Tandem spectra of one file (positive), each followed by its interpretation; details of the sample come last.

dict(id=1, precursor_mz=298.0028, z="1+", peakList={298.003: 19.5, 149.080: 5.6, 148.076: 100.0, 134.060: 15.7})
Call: Best formula C10H11BrF3NO as [M+H]+; not identified further. Retention 24.9 min.

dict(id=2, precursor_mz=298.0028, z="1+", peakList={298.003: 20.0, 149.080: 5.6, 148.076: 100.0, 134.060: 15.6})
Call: Level 4: C10H11BrF3NO | [M+H]+. Retention 24.9 min.

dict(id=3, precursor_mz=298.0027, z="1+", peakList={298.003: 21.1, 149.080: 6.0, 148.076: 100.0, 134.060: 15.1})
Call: Level 4: C10H11BrF3NO | [M+H]+. Retention 24.9 min.

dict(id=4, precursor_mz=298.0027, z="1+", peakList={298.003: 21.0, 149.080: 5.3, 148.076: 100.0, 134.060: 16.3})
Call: Best formula C10H11BrF3NO as [M+H]+; not identified further. Retention 24.9 min.

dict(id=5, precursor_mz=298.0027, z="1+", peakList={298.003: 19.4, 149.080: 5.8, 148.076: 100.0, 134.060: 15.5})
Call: Level 4: C10H11BrF3NO | [M+H]+. Retention 24.9 min.

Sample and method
Source given for the study: environmental samples
Method: hydroxyl derivatization
Dataset: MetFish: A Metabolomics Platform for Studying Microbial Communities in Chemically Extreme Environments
